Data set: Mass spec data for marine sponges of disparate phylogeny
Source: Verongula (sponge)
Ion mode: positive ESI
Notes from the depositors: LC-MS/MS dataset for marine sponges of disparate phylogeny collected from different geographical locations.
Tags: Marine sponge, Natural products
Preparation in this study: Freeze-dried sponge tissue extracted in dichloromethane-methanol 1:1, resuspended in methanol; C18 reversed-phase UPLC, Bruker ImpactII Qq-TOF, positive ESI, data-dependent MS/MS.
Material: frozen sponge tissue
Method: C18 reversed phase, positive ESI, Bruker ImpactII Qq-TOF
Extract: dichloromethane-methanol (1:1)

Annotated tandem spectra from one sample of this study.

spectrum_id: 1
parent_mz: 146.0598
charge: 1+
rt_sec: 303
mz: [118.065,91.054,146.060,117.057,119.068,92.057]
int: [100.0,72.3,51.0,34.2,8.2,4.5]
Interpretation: Fragments: 118.065 C8H8N+, 91.054 C7H7+. Ion formula C9H8NO+; adduct and structure open. Confidence 1.00.

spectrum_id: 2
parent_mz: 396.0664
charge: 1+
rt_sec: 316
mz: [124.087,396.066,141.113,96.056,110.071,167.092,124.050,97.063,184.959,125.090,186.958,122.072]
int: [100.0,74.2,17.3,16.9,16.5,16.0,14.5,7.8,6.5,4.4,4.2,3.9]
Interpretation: Main product ions: 141.113 C6H13N4+, 124.087 C6H10N3+. Ion C15H19BrN5O3+, likely [M+H]+ of C15H18BrN5O3; structure open. Confidence 0.93.
Structure candidates for C15H18BrN5O3 [M+H]+, most likely first: N=c1[nH]cc(CCCNC(=O)C(Cc2ccc(O)c(Br)c2)=NO)[nH]1 (in silico) 22%; none of these 78%

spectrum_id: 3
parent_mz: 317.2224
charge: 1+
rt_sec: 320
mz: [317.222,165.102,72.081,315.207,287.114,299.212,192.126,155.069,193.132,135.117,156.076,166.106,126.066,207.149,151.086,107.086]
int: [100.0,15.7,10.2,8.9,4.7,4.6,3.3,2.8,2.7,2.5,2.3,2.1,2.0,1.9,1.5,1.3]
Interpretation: Ion formula probably C19H29N2O2+. Confidence 0.60.

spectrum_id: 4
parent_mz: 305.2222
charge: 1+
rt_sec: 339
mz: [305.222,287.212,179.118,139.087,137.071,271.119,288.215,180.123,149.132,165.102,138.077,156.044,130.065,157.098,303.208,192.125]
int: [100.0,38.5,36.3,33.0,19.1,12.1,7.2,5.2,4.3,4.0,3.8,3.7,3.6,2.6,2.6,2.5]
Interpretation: Formula only (level 4): C18H28N2O2, [M+H]+.

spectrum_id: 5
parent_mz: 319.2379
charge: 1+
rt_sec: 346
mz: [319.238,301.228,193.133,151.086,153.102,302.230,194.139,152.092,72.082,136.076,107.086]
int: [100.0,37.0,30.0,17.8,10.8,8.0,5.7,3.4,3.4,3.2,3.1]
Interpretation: Ion formula C19H31N2O2+; adduct and structure open. Confidence 0.99.

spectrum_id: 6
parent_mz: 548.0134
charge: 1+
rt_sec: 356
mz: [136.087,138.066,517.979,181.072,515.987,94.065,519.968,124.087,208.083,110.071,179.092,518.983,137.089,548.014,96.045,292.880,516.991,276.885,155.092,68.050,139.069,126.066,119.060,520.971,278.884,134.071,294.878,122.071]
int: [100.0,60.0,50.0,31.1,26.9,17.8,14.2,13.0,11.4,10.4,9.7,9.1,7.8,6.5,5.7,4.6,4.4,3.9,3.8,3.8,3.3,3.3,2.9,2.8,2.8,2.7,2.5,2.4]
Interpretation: Ion C18H24Br2N5O5+, likely [M+H]+ of C18H23Br2N5O5; structure open. Confidence 0.92.

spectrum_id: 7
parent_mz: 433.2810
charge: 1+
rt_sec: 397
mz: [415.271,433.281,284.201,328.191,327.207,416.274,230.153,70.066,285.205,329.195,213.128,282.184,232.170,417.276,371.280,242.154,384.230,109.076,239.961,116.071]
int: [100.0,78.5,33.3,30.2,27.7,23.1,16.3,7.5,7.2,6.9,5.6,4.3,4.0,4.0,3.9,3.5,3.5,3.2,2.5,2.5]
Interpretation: Ion C23H37N4O4+, likely [M+H]+ of C23H36N4O4; structure open. Likely class: Prenol lipids. Confidence 0.94.
Structure candidates for C23H36N4O4 [M+H]+, most likely first: CNCC1C=CN(C(=N)NC)CC12C1CCC(C)C23CC(O)(COC)C(C(=O)O)=C3C1 42%; CNCCNC(=N)N1C=CCC2(C1)C1CCC(C)C23CC(O)(COC)C(C(=O)O)=C3C1 5%; none of these 53%

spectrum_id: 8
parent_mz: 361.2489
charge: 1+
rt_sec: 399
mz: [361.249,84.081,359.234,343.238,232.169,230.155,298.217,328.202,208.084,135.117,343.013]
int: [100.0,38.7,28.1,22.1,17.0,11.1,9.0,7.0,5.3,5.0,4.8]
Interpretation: Ion formula probably C21H33N2O3+. Confidence 0.68.

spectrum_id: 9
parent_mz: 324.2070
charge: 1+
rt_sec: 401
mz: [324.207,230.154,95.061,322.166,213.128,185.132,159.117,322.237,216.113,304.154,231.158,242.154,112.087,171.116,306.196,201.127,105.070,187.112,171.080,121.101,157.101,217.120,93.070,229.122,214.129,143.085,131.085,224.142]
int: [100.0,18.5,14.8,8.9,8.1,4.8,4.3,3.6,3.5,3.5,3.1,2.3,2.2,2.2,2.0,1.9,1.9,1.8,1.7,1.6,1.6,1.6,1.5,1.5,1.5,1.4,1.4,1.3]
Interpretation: Peaks explained: 230.154 C15H20NO+, 216.113 C12H14N3O+, 213.128 C15H17O+, 185.132 C14H17+, 159.117 C12H15+, 95.061 C5H7N2+. Ion formula C20H26N3O+; adduct and structure open. Confidence 0.98.

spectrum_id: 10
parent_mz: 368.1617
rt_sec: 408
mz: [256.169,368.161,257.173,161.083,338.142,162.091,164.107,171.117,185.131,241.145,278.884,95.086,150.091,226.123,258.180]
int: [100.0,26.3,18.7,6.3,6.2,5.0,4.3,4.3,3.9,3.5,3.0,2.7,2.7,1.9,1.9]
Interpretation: No annotation.

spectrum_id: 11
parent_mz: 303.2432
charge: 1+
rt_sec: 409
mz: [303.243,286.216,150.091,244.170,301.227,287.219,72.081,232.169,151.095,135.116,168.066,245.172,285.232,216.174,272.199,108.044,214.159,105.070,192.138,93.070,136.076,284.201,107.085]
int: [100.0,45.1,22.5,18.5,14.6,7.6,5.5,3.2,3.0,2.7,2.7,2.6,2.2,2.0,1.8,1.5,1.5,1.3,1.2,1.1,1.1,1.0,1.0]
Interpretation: Fragment formulas: 286.216 C19H28NO+, 150.091 C9H12NO+. Ion C19H31N2O+, likely [M+H]+ of C19H30N2O; structure open. Confidence 0.81.

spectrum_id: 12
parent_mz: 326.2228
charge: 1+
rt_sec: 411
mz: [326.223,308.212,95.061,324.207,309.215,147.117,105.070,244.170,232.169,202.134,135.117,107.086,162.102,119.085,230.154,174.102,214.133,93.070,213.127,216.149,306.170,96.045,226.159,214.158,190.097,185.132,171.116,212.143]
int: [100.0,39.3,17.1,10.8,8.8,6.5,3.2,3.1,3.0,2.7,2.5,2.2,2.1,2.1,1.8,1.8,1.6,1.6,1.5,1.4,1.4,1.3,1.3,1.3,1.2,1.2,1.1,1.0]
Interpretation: Main product ions: 308.212 C20H26N3+, 147.117 C11H15+, 95.061 C5H7N2+. Ion formula probably C20H28N3O+. Confidence 0.81.

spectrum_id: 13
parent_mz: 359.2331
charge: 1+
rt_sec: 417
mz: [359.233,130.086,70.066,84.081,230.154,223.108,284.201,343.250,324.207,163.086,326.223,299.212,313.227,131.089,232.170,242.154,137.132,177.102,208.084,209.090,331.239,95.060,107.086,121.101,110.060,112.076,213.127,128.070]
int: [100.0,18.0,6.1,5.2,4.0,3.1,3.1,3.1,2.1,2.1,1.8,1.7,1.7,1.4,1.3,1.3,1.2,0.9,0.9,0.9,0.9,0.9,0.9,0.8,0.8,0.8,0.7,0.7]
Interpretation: Ion C21H31N2O3+, likely [M+H]+ of C21H30N2O3; structure open. Confidence 0.78.

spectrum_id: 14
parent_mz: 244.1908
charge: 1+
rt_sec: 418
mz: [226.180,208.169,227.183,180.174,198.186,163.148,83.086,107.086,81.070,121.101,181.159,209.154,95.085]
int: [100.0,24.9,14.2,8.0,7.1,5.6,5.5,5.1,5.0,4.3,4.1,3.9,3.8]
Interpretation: Ion C13H26NO3+, likely [M+H]+ of C13H25NO3; structure open. Likely class: Fatty Acyls. Confidence 0.95.
Structure candidates for C13H25NO3 [M+H]+, most likely first: 13-amino-13-oxotridecanoic acid, NC(=O)CCCCCCCCCCCC(=O)O (in silico) 21%; none of these 79%

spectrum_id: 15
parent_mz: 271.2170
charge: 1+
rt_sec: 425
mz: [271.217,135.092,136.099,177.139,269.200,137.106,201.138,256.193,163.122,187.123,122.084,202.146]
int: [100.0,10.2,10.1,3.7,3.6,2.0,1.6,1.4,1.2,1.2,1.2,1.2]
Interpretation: Ion C18H27N2+, likely [M+H]+ of C18H26N2; structure open. Confidence 0.95.

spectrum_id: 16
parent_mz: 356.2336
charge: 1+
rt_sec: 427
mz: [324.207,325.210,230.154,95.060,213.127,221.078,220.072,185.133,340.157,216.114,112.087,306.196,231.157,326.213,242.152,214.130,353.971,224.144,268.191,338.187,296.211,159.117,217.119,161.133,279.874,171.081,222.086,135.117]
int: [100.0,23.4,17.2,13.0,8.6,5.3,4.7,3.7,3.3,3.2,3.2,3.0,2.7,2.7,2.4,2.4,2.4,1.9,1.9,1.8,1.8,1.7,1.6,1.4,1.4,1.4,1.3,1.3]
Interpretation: Ion C21H30N3O2+, likely [M+H]+ of C21H29N3O2; structure open. Confidence 0.95.

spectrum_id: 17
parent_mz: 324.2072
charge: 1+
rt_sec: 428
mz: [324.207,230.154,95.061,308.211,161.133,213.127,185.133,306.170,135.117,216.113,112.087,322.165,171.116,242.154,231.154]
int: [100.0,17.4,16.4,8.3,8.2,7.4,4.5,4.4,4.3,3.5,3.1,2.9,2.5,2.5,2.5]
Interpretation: Peaks explained: 230.154 C15H20NO+, 95.061 C5H7N2+. Ion formula C20H26N3O+; adduct and structure open. Confidence 0.98.

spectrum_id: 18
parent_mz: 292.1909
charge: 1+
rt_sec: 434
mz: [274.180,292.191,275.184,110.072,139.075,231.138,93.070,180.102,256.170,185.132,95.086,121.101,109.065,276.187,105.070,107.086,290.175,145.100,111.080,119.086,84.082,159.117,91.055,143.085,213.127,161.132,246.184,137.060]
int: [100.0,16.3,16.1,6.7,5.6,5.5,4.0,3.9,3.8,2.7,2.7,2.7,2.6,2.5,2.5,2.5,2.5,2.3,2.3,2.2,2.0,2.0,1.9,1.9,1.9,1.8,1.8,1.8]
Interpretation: Ion C17H26NO3+, likely [M+H]+ of C17H25NO3; structure open. Confidence 0.84.

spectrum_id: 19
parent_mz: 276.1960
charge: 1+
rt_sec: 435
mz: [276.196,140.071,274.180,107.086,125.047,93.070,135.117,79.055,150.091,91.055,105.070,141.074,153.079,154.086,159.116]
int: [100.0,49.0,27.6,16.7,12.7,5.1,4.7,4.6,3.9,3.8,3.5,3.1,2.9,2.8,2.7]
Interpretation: Main product ions: 140.071 C7H10NO2+, 135.117 C10H15+, 107.086 C8H11+, 93.070 C7H9+. Ion C17H26NO2+, likely [M+H]+ of C17H25NO2; structure open. Confidence 0.82.

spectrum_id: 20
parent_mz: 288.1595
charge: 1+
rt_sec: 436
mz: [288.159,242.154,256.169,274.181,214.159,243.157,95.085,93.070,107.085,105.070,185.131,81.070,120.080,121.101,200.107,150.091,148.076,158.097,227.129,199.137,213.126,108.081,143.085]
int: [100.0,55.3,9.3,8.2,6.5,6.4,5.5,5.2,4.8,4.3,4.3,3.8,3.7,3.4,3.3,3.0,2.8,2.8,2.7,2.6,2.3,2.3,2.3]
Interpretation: Main product ions: 242.154 C16H20NO+, 214.159 C15H20N+, 95.085 C7H11+, 93.070 C7H9+. Ion formula C17H22NO3+; adduct and structure open. Confidence 1.00.

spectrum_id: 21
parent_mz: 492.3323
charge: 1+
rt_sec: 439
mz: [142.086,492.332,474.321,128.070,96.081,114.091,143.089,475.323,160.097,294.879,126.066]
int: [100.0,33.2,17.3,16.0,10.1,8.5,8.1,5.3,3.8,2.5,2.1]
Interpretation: Fragment formulas: 474.321 C28H44NO5+, 142.086 C7H12NO2+, 128.070 C6H10NO2+, 96.081 C6H10N+. Ion formula probably C28H46NO6+. Confidence 0.50.

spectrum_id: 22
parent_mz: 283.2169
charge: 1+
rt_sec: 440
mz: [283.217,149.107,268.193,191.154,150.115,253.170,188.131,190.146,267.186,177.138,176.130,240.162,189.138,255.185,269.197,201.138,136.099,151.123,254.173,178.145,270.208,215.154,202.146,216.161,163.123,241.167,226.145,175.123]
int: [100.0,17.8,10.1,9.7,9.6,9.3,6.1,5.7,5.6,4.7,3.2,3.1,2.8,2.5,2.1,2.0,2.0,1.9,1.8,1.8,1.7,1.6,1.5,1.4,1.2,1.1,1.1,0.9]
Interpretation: Fragment formulas: 253.170 C17H21N2+, 191.154 C12H19N2+, 149.107 C9H13N2+. Ion formula C19H27N2+; adduct and structure open. Confidence 0.97.
